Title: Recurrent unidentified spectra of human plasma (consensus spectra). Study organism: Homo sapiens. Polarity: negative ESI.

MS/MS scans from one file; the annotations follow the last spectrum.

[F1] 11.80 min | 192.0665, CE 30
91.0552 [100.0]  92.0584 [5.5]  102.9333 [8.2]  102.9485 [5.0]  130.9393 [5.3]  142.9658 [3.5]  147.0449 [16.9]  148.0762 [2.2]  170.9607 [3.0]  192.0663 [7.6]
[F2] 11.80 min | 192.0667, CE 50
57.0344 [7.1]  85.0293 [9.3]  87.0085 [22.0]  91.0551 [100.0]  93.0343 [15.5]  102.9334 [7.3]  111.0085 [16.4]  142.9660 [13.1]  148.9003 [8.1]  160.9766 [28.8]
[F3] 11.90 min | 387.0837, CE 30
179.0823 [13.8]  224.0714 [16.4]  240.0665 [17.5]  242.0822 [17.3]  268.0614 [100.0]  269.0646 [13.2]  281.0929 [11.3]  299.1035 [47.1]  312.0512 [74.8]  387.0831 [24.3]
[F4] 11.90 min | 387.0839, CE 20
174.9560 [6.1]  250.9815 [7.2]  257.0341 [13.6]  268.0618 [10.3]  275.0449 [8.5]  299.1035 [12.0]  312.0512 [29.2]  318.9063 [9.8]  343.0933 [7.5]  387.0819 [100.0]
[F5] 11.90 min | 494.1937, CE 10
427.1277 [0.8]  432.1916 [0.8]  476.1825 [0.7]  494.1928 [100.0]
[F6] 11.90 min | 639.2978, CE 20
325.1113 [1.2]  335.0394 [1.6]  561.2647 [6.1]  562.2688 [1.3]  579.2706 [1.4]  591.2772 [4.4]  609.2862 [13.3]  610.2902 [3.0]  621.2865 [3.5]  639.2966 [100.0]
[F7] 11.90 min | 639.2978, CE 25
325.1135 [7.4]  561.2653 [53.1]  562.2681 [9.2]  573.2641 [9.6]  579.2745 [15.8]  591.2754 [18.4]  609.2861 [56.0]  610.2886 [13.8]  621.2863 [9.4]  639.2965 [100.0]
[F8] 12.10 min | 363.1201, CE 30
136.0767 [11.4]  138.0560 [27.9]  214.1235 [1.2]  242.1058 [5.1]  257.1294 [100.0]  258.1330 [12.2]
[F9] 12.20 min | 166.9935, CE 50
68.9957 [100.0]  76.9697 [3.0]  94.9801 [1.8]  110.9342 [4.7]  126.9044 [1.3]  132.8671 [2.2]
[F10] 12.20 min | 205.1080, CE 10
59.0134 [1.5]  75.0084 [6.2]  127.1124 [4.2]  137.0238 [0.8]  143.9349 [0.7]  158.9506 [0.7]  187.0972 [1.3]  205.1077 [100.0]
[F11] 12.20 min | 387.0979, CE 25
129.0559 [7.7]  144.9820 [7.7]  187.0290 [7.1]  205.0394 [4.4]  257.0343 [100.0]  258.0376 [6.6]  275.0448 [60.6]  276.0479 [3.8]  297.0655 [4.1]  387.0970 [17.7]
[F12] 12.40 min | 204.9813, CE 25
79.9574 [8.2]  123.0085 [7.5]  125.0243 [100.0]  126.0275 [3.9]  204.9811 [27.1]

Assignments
F1 (192.0665): Ion C10H10NO3-, likely [M-H]- of C10H11NO3; structure open. Likely class: Carboxylic acids and derivatives.
Chance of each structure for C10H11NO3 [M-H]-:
N-Formyl-phenylalanine, O=CNC(Cc1ccccc1)C(=O)O: 38%
(1-formamido-2-phenylethyl) formate, O=CNC(Cc1ccccc1)OC=O: 10%
not listed: 52%
Peak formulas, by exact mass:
91.0552 = C7H7-
147.0449 = C9H7O2- (CH3NO lost)
192.0663 = precursor
F2 (192.0667): Ion C10H10NO3-, likely [M-H]- of C10H11NO3; structure open. (p = 0.97).
Chance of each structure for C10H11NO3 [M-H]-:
N-Formyl-phenylalanine, O=CNC(Cc1ccccc1)C(=O)O: 23%
4-Methylhippuric acid, Cc1ccc(C(=O)NCC(=O)O)cc1: 13%
3-Methylhippuric acid, Cc1cccc(C(=O)NCC(=O)O)c1: 12%
2-Methylhippuric Acid, Cc1ccccc1C(=O)NCC(=O)O: 6%
not listed: 46%
Peak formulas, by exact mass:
57.0344 = C3H5O-
85.0293 = C4H5O2-
87.0085 = C3H3O3-
91.0551 = C7H7-
93.0343 = C6H5O- (C4H5NO2 lost)
111.0085 = C5H3O3- (C5H7N lost)
F3 (387.0837): Ion C18H15N2O8-, likely [M-H]- of C18H16N2O8; structure open. (p = 0.98).
Peak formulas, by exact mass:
224.0714 = C14H10NO2-
240.0665 = C14H10NO3-
242.0822 = C14H12NO3-
268.0614 = C15H10NO4-
281.0929 = C16H13N2O3-
299.1035 = C16H15N2O4- (C2O4 lost)
312.0512 = C16H10NO6- (C2H5NO2 lost)
387.0831 = precursor
F4 (387.0839): Ion C18H15N2O8-, likely [M-H]- of C18H16N2O8; structure open.
Peak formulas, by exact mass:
268.0618 = C15H10NO4-
299.1035 = C16H15N2O4- (C2O4 lost)
312.0512 = C16H10NO6- (C2H5NO2 lost)
343.0933 = C17H15N2O6- (CO2 lost)
387.0819 = precursor
F5 (494.1937): Composition C26H28N3O7-; not identified further.
Peak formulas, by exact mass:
427.1277 = C25H19N2O5- (CH9NO2 lost)
432.1916 = C25H26N3O4- (CH2O3 lost)
476.1825 = C26H26N3O6- (H2O lost)
494.1928 = precursor
F6 (639.2978): Ion C36H43F3N2O3P-; neutral C36H44F3N2O3P, RDBE 15; structure open.
Peak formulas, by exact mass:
579.2706 = C34H40F2NO3P-•
639.2966 = precursor
F7 (639.2978): The ion is best explained as C36H43F3N2O3P-.
F8 (363.1201): Best ion formula, uncertain: C17H19N2O7-.
Peak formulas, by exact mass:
136.0767 = C8H10NO-
138.0560 = C7H8NO2-
257.1294 = C15H17N2O2-
F9 (166.9935): Ion C3HF6O-, likely [M-H]- of C3H2F6O; structure open.
Chance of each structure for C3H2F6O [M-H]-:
Desflurane, FC(F)OC(F)C(F)(F)F: 46%
Hexafluoro-2-propanol, OC(C(F)(F)F)C(F)(F)F: 31%
not listed: 23%
Peak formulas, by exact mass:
68.9957 = CF3- (C2HF3O lost)
F10 (205.1080): Composition C9H17O5-; not identified further. (p = 0.98).
Peak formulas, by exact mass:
59.0134 = C2H3O2-
75.0084 = C2H3O3-
127.1124 = C8H15O- (CH2O4 lost)
187.0972 = C9H15O4- (H2O lost)
205.1077 = precursor
F11 (387.0979): The ion is best explained as C13H25O9P2-.
Peak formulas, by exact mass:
129.0559 = C6H9O3-
144.9820 = CH7O4P2-
187.0290 = C4H13O4P2-
205.0394 = C4H15O5P2-
257.0343 = C7H15O6P2-
275.0448 = C7H17O7P2-
297.0655 = C10H19O6P2- (C3H6O3 lost)
387.0970 = precursor
F12 (204.9813): Ion C6H5O6S-, likely [M-H]- of C6H6O6S; structure open. Likely class: Organic sulfuric acids and derivatives. (p = 1.00).
Chance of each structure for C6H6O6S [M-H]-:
Pyrogallol-2-O-sulfate, O=S(=O)(O)Oc1c(O)cccc1O: 6%
4-hydroxycatechol sulfate, O=S(=O)(O)Oc1cc(O)ccc1O: 6%
Pyrogallol-1-O-sulphate, O=S(=O)(O)Oc1cccc(O)c1O: 4%
(3,4-dihydroxyphenyl) hydrogen sulfate, O=S(=O)(O)Oc1ccc(O)c(O)c1 (in silico): 4%
not listed: 80%
Peak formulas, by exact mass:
125.0243 = C6H5O3- (SO3 lost)
204.9811 = precursor
